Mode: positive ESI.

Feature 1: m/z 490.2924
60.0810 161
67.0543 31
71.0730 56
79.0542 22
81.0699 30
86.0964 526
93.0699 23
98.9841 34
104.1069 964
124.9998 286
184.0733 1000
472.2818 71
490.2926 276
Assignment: [M+H]+ of LPC 16:3, C24H44NO7P (rule-based lipid annotation). Elutes at 170 s.
Peak assignments: 490.2926: precursor | 472.2818: C24H43NO6P+ (loss of H2O) | 184.0733: C5H15NO4P+ | 124.9998: C2H6O4P+ | 104.1069: C5H14NO+ | 86.0964: C5H12N+ | 60.0810: C3H10N+

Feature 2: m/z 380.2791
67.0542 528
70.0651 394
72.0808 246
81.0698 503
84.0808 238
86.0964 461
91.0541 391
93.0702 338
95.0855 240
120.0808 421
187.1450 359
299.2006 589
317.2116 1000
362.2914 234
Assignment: Ion formula C22H38NO4+; adduct and structure open. Estimated probability 0.98. Elutes at 171 s.
Peak assignments: 317.2116: C20H29O3+ (loss of C2H9NO) | 299.2006: C20H27O2+ (loss of C2H11NO2) | 120.0808: C8H10N+ | 95.0855: C7H11+ | 93.0702: C7H9+ | 91.0541: C7H7+ | 86.0964: C5H12N+ | 84.0808: C5H10N+ | 81.0698: C6H9+ | 72.0808: C4H10N+ | 70.0651: C4H8N+ | 67.0542: C5H7+

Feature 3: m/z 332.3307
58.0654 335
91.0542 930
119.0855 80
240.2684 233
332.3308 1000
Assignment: Ion formula C23H42N+; adduct and structure open. Estimated probability 1.00. Elutes at 181 s.
Peak assignments: 332.3308: precursor | 240.2684: C16H34N+ (loss of C7H8) | 119.0855: C9H11+ | 91.0542: C7H7+ | 58.0654: C3H8N+

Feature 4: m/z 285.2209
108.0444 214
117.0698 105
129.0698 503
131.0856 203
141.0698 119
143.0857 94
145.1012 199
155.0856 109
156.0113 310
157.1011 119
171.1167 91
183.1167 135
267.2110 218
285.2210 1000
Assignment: Ion formula C20H29O+; adduct and structure open. Estimated probability 1.00. Elutes at 184 s.
Peak assignments: 285.2210: precursor | 267.2110: C20H27+ (loss of H2O) | 183.1167: C14H15+ (loss of C6H14O) | 171.1167: C13H15+ (loss of C7H14O) | 157.1011: C12H13+ (loss of C8H16O) | 155.0856: C12H11+ (loss of C8H18O) | 145.1012: C11H13+ (loss of C9H16O) | 143.0857: C11H11+ (loss of C9H18O) | 141.0698: C11H9+ (loss of C9H20O) | 131.0856: C10H11+ (loss of C10H18O) | 129.0698: C10H9+ (loss of C10H20O) | 117.0698: C9H9+ (loss of C11H20O)

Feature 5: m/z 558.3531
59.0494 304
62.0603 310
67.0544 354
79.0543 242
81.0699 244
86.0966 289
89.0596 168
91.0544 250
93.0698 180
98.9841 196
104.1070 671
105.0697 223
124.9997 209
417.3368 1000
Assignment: Ion formula C27H54NNaO7P+; adduct and structure open. Another ion of the same compound would help confirm this. Estimated probability 0.96. Elutes at 186 s.
Peak assignments: 105.0697: C8H9+ | 104.1070: C5H14NO+ | 93.0698: C7H9+ | 91.0544: C7H7+ | 86.0966: C5H12N+ | 81.0699: C6H9+ | 79.0543: C6H7+ | 67.0544: C5H7+ | 62.0603: C2H8NO+ | 59.0494: C3H7O+

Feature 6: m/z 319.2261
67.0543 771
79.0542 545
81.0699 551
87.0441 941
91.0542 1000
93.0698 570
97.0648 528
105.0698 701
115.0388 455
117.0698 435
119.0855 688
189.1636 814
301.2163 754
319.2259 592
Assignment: Ion formula C20H31O3+; adduct and structure open. Estimated probability 0.99. Elutes at 187 s.
Peak assignments: 319.2259: precursor | 301.2163: C20H29O2+ (loss of H2O) | 189.1636: C14H21+ (loss of C6H10O3) | 119.0855: C9H11+ | 117.0698: C9H9+ | 115.0388: C5H7O3+ | 105.0698: C8H9+ | 97.0648: C6H9O+ | 93.0698: C7H9+ | 91.0542: C7H7+ | 87.0441: C4H7O2+ | 81.0699: C6H9+ | 79.0542: C6H7+ | 67.0543: C5H7+

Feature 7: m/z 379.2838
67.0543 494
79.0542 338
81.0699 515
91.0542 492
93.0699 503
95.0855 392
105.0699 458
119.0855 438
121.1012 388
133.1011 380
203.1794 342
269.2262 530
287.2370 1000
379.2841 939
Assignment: Ion formula C23H39O4+; adduct and structure open. Class: Glycerolipids. Estimated probability 1.00. Elutes at 191 s.
Peak assignments: 379.2841: precursor | 287.2370: C20H31O+ (loss of C3H8O3) | 269.2262: C20H29+ (loss of C3H10O4) | 203.1794: C15H23+ (loss of C8H16O4) | 133.1011: C10H13+ | 121.1012: C9H13+ | 119.0855: C9H11+ | 105.0699: C8H9+ | 95.0855: C7H11+ | 93.0699: C7H9+ | 91.0542: C7H7+ | 81.0699: C6H9+ | 79.0542: C6H7+ | 67.0543: C5H7+

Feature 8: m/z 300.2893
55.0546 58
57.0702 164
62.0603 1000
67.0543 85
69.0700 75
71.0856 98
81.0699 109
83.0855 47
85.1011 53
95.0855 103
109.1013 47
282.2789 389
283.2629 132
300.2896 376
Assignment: Putatively Palmitoylethanolamide (C18H37NO2, [M+H]+): CCCCCCCCCCCCCCCC(=O)NCCO The spectrum does not place double bonds or branches. Class: Organic acids and derivatives / Carboximidic acids and derivatives. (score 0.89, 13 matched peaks). Elutes at 191 s.
Peak assignments: 300.2896: precursor | 283.2629: C18H35O2+ (loss of NH3) | 282.2789: C18H36NO+ (loss of H2O) | 109.1013: C8H13+ (loss of C10H25NO2) | 95.0855: C7H11+ | 85.1011: C6H13+ | 83.0855: C6H11+ | 81.0699: C6H9+ | 71.0856: C5H11+ | 69.0700: C5H9+ | 67.0543: C5H7+ | 62.0603: C2H8NO+ | 57.0702: C4H9+ | 55.0546: C4H7+

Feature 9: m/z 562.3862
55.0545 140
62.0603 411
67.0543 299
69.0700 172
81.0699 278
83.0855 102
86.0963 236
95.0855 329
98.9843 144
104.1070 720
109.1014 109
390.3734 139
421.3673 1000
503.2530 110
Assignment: Ion formula C29H57NO7P+; adduct and structure open. Class: Glycerophospholipids. Estimated probability 0.92. Elutes at 193 s.
Peak assignments: 421.3673: C27H49O3+ (loss of C2H8NO4P) | 390.3734: C26H48NO+ (loss of C3H9O6P) | 109.1014: C8H13+ | 104.1070: C5H14NO+ | 98.9843: H4O4P+ | 95.0855: C7H11+ | 86.0963: C5H12N+ | 83.0855: C6H11+ | 81.0699: C6H9+ | 69.0700: C5H9+ | 67.0543: C5H7+ | 62.0603: C2H8NO+ | 55.0545: C4H7+

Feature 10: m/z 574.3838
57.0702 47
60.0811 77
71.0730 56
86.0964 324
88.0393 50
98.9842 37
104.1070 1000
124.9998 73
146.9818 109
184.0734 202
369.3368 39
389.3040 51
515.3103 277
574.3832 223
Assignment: C28H58NNaO7P+; most likely C28H58NO7P as [M+Na]+. No structure assigned. Class: Glycerophospholipids. Estimated probability 0.97. Elutes at 196 s.
Peak assignments: 574.3832: precursor | 515.3103: C25H49NaO7P+ (loss of C3H9N) | 146.9818: C2H5NaO4P+ | 104.1070: C5H14NO+ | 88.0393: C3H6NO2+ | 86.0964: C5H12N+ | 60.0811: C3H10N+ | 57.0702: C4H9+

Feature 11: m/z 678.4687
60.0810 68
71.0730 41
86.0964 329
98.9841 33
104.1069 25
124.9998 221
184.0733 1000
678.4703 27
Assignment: Ion formula C35H69NO9P+; adduct and structure open. Estimated probability 0.98. Elutes at 196 s.
Peak assignments: 678.4703: precursor | 184.0733: C5H15NO4P+ | 124.9998: C2H6O4P+ | 86.0964: C5H12N+ | 60.0810: C3H10N+

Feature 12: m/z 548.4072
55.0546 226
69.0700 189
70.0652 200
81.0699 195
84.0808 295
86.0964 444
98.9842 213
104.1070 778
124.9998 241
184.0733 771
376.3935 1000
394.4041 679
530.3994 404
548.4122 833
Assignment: No annotation. Elutes at 201 s.

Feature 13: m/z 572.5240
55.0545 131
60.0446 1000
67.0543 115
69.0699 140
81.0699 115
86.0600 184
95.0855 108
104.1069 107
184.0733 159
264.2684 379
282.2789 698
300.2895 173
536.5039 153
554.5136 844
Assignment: Ion formula C34H70NO5+; adduct and structure open. Estimated probability 1.00. Elutes at 208 s.
Peak assignments: 554.5136: C34H68NO4+ (loss of H2O) | 536.5039: C34H66NO3+ (loss of 2 H2O) | 300.2895: C18H38NO2+ | 282.2789: C18H36NO+ | 264.2684: C18H34N+ | 104.1069: C5H14NO+ | 95.0855: C7H11+ | 86.0600: C4H8NO+ | 81.0699: C6H9+ | 69.0699: C5H9+ | 67.0543: C5H7+ | 60.0446: C2H6NO+ | 55.0545: C4H7+

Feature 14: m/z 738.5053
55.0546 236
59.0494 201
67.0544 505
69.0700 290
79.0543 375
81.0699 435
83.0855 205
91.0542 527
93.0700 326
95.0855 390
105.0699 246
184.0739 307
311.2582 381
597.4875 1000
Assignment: Ion formula C41H73NO8P+; adduct and structure open. Estimated probability 1.00. Elutes at 219 s.
Peak assignments: 597.4875: C39H65O4+ (loss of C2H8NO4P) | 311.2582: C19H35O3+ | 184.0739: C5H15NO4P+ | 105.0699: C8H9+ | 95.0855: C7H11+ | 93.0700: C7H9+ | 91.0542: C7H7+ | 83.0855: C6H11+ | 81.0699: C6H9+ | 79.0543: C6H7+ | 69.0700: C5H9+ | 67.0544: C5H7+ | 59.0494: C3H7O+ | 55.0546: C4H7+

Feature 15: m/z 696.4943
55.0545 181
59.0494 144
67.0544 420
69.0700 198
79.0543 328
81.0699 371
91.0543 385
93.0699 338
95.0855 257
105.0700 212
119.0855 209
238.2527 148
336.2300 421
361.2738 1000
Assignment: Ion formula C39H71NO7P+; adduct and structure open. Estimated probability 0.95. Elutes at 220 s.
Peak assignments: 361.2738: C23H37O3+ | 336.2300: C16H35NO4P+ | 238.2527: C16H32N+ | 119.0855: C9H11+ | 105.0700: C8H9+ | 95.0855: C7H11+ | 93.0699: C7H9+ | 91.0543: C7H7+ | 81.0699: C6H9+ | 79.0543: C6H7+ | 69.0700: C5H9+ | 67.0544: C5H7+ | 59.0494: C3H7O+ | 55.0545: C4H7+

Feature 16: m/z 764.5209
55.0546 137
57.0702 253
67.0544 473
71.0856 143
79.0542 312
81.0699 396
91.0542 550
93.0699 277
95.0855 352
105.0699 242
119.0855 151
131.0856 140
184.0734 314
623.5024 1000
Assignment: Ion formula C43H75NO8P+; adduct and structure open. Class: Glycerophospholipids. Estimated probability 1.00. Elutes at 220 s.
Peak assignments: 623.5024: C41H67O4+ (loss of C2H8NO4P) | 184.0734: C5H15NO4P+ | 131.0856: C10H11+ | 119.0855: C9H11+ | 105.0699: C8H9+ | 95.0855: C7H11+ | 93.0699: C7H9+ | 91.0542: C7H7+ | 81.0699: C6H9+ | 79.0542: C6H7+ | 71.0856: C5H11+ | 67.0544: C5H7+ | 57.0702: C4H9+ | 55.0546: C4H7+

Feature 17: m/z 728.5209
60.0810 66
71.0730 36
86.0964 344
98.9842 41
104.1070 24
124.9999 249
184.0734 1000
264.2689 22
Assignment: [M+H]+ of PC 32:3, C40H74NO8P (rule-based lipid annotation). Only the total of carbons and double bonds is known. Elutes at 224 s.
Peak assignments: 184.0734: C5H15NO4P+ | 124.9999: C2H6O4P+ | 98.9842: H4O4P+ | 86.0964: C5H12N+ | 60.0810: C3H10N+

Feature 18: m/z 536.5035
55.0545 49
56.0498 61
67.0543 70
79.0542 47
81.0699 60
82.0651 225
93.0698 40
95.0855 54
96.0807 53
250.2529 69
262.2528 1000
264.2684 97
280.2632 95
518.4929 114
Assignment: Ion formula C34H66NO3+; adduct and structure open. Estimated probability 1.00. Elutes at 226 s.
Peak assignments: 518.4929: C34H64NO2+ (loss of H2O) | 280.2632: C18H34NO+ | 264.2684: C18H34N+ | 262.2528: C18H32N+ | 250.2529: C17H32N+ | 96.0807: C6H10N+ | 95.0855: C7H11+ | 93.0698: C7H9+ | 82.0651: C5H8N+ | 81.0699: C6H9+ | 79.0542: C6H7+ | 67.0543: C5H7+ | 56.0498: C3H6N+ | 55.0545: C4H7+

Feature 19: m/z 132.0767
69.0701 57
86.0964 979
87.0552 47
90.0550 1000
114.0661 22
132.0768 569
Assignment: Best structure, with high confidence: Creatine, CN(CC(=O)O)C(=N)N (C4H9N3O2, [M+H]+). Class: Carboxylic acids and derivatives. Estimated probability 0.96. Elutes at 229 s.
Chance of each structure for C4H9N3O2 [M+H]+: Creatine, CN(CC(=O)O)C(=N)N: 0.96 | none of these: 0.04
Peak assignments: 132.0768: precursor | 90.0550: C3H8NO2+ (loss of CH2N2) | 87.0552: C3H7N2O+ (loss of CH3NO)

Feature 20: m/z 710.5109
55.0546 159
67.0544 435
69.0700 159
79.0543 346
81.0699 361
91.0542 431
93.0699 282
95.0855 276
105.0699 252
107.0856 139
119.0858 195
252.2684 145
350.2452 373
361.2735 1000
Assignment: Ion formula C40H73NO7P+; adduct and structure open. Class: Glycerophospholipids. Estimated probability 0.96. Elutes at 231 s.
Peak assignments: 361.2735: C23H37O3+ | 350.2452: C17H37NO4P+ | 252.2684: C17H34N+ | 119.0858: C9H11+ | 107.0856: C8H11+ | 105.0699: C8H9+ | 95.0855: C7H11+ | 93.0699: C7H9+ | 91.0542: C7H7+ | 81.0699: C6H9+ | 79.0543: C6H7+ | 69.0700: C5H9+ | 67.0544: C5H7+ | 55.0546: C4H7+

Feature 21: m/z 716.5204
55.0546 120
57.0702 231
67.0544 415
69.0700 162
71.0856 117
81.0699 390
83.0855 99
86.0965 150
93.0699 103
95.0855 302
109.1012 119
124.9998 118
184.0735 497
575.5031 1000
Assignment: Ion formula C39H75NO8P+; adduct and structure open. Class: Glycerophospholipids. Estimated probability 1.00. Elutes at 234 s.
Peak assignments: 575.5031: C37H67O4+ (loss of C2H8NO4P) | 184.0735: C5H15NO4P+ | 124.9998: C2H6O4P+ | 109.1012: C8H13+ | 95.0855: C7H11+ | 93.0699: C7H9+ | 86.0965: C5H12N+ | 83.0855: C6H11+ | 81.0699: C6H9+ | 71.0856: C5H11+ | 69.0700: C5H9+ | 67.0544: C5H7+ | 57.0702: C4H9+ | 55.0546: C4H7+

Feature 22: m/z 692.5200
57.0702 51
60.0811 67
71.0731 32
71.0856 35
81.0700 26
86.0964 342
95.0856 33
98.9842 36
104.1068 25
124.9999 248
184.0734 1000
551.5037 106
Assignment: Ion formula C37H75NO8P+; adduct and structure open. Estimated probability 1.00. Elutes at 239 s.
Peak assignments: 551.5037: C35H67O4+ (loss of C2H8NO4P) | 184.0734: C5H15NO4P+ | 124.9999: C2H6O4P+ | 86.0964: C5H12N+ | 60.0811: C3H10N+ | 57.0702: C4H9+

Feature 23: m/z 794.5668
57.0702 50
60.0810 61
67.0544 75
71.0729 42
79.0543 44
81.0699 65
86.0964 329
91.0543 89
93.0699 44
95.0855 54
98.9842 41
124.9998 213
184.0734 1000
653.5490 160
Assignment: Ion formula C45H81NO8P+; adduct and structure open. Class: Glycerophospholipids. Estimated probability 0.95. Elutes at 244 s.
Peak assignments: 184.0734: C5H15NO4P+ | 124.9998: C2H6O4P+ | 98.9842: H4O4P+ | 95.0855: C7H11+ | 93.0699: C7H9+ | 91.0543: C7H7+ | 86.0964: C5H12N+ | 81.0699: C6H9+ | 79.0543: C6H7+ | 67.0544: C5H7+ | 60.0810: C3H10N+ | 57.0702: C4H9+

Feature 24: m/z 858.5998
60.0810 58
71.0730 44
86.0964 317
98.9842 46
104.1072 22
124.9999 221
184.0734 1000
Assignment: Level 3: PC 42:8 | C50H84NO8P | [M+H]+. Elutes at 250 s.
Peak assignments: 184.0734: C5H15NO4P+ | 124.9999: C2H6O4P+ | 98.9842: H4O4P+ | 86.0964: C5H12N+ | 60.0810: C3H10N+

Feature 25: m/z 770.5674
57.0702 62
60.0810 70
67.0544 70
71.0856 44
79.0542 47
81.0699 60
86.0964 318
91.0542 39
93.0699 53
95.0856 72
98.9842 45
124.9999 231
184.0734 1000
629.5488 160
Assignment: Ion formula C43H81NO8P+; adduct and structure open. Class: Glycerophospholipids. Estimated probability 0.99. Elutes at 263 s.
Peak assignments: 629.5488: C41H73O4+ (loss of C2H8NO4P) | 184.0734: C5H15NO4P+ | 124.9999: C2H6O4P+ | 98.9842: H4O4P+ | 95.0856: C7H11+ | 93.0699: C7H9+ | 86.0964: C5H12N+ | 81.0699: C6H9+ | 79.0542: C6H7+ | 71.0856: C5H11+ | 67.0544: C5H7+ | 60.0810: C3H10N+ | 57.0702: C4H9+

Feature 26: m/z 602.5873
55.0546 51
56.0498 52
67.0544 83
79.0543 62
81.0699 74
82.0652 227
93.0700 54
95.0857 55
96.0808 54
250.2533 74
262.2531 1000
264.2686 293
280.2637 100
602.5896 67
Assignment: Ion formula C40H76NO2+; adduct and structure open. Estimated probability 1.00. Elutes at 270 s.
Peak assignments: 602.5896: precursor | 280.2637: C18H34NO+ | 264.2686: C18H34N+ | 262.2531: C18H32N+ | 250.2533: C17H32N+ | 96.0808: C6H10N+ | 95.0857: C7H11+ | 93.0700: C7H9+ | 82.0652: C5H8N+ | 81.0699: C6H9+ | 79.0543: C6H7+ | 67.0544: C5H7+ | 56.0498: C3H6N+ | 55.0546: C4H7+

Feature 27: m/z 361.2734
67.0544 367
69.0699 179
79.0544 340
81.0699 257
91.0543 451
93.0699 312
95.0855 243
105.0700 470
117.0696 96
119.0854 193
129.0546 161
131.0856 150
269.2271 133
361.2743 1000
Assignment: Ion formula C23H37O3+; adduct and structure open. Estimated probability 1.00. Elutes at 271 s.
Peak assignments: 361.2743: precursor | 269.2271: C20H29+ (loss of C3H8O3) | 131.0856: C10H11+ | 129.0546: C6H9O3+ | 119.0854: C9H11+ | 117.0696: C9H9+ | 105.0700: C8H9+ | 95.0855: C7H11+ | 93.0699: C7H9+ | 91.0543: C7H7+ | 81.0699: C6H9+ | 79.0544: C6H7+ | 69.0699: C5H9+ | 67.0544: C5H7+

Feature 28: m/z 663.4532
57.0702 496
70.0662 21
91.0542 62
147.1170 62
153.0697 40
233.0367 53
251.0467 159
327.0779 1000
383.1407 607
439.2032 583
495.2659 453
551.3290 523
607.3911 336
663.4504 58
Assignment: Unassigned. Elutes at 280 s.

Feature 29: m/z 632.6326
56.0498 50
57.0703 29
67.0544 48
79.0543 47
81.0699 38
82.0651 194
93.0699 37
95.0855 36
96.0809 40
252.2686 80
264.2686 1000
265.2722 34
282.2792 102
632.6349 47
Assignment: Lipid: Cer 18:1;O2/24:0 (C42H83NO3, [M+H-H2O]+). Elutes at 300 s.
Peak assignments: 632.6349: precursor | 282.2792: C18H36NO+ | 264.2686: C18H34N+ | 252.2686: C17H34N+ | 96.0809: C6H10N+ | 82.0651: C5H8N+ | 79.0543: C6H7+ | 67.0544: C5H7+ | 56.0498: C3H6N+

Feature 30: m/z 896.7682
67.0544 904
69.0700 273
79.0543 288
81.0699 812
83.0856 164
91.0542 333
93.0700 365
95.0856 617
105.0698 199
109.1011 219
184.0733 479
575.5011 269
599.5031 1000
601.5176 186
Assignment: The ion is best explained as C57H102NO6+. Elutes at 306 s.
Peak assignments: 601.5176: C39H69O4+ | 599.5031: C39H67O4+ | 575.5011: C37H67O4+ | 184.0733: C9H12O4+• | 109.1011: C8H13+ | 105.0698: C8H9+ | 95.0856: C7H11+ | 93.0700: C7H9+ | 91.0542: C7H7+ | 83.0856: C6H11+ | 81.0699: C6H9+ | 79.0543: C6H7+ | 69.0700: C5H9+ | 67.0544: C5H7+

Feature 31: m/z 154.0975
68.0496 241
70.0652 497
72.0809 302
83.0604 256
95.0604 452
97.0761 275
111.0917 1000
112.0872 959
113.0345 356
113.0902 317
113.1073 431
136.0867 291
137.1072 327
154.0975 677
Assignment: C7H12N3O+; most likely C7H11N3O as [M+H]+. No structure assigned. Estimated probability 0.88. Elutes at 309 s.
Chance of each structure for C7H11N3O [M+H]+: N-Acetylhistamine, CC(=O)NCCc1c[nH]cn1: 0.37 | none of these: 0.63
Peak assignments: 154.0975: precursor | 136.0867: C7H10N3+ (loss of H2O) | 112.0872: C5H10N3+ (loss of C2H2O) | 111.0917: C6H11N2+ (loss of HNCO) | 97.0761: C5H9N2+ (loss of C2H3NO) | 95.0604: C5H7N2+ (loss of C2H5NO) | 83.0604: C4H7N2+ (loss of C3H5NO) | 72.0809: C4H10N+ (loss of C3H2N2O) | 70.0652: C4H8N+ (loss of C3H4N2O) | 68.0496: C4H6N+ (loss of C3H6N2O)

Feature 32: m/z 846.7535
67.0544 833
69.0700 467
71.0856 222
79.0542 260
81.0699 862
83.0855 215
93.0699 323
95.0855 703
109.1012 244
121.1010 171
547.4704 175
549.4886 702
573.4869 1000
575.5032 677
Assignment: Level 3: TG 50:3 | C53H96O6 | [M+NH4]+. Elutes at 311 s.
Peak assignments: 575.5032: C37H67O4+ | 573.4869: C37H65O4+ | 549.4886: C35H65O4+ | 547.4704: C35H63O4+ | 121.1010: C9H13+ | 109.1012: C8H13+ | 95.0855: C7H11+ | 93.0699: C7H9+ | 83.0855: C6H11+ | 81.0699: C6H9+ | 79.0542: C6H7+ | 71.0856: C5H11+ | 69.0700: C5H9+ | 67.0544: C5H7+

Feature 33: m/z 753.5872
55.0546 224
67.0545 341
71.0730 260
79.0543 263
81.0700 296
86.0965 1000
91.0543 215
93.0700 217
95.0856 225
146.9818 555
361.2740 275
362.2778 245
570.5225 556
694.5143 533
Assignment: Ion formula C41H83N2NaO6P+; adduct and structure open. Class: Sphingolipids. Estimated probability 0.99. Elutes at 334 s.
Peak assignments: 694.5143: C38H74NNaO6P+ (loss of C3H9N) | 146.9818: C2H5NaO4P+ | 95.0856: C7H11+ | 93.0700: C7H9+ | 91.0543: C7H7+ | 86.0965: C5H12N+ | 81.0700: C6H9+ | 79.0543: C6H7+ | 67.0545: C5H7+ | 55.0546: C4H7+

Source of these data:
Organism or sample type: Mus musculus
Acquired on: Q Exactive
Preparation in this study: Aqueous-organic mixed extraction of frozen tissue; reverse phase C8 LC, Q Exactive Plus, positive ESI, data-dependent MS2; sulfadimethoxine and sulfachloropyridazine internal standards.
Sample metadata: material: large intestine tissue; health: Chagas disease; treatment: Trypanosoma cruzi infection; time: 89 days post infection; method: reverse phase C8, positive ESI, Q Exactive Plus, ddMS2; setting: 5 cm from anus
Project: Mice GIMap Large-Intestine Positive
Repository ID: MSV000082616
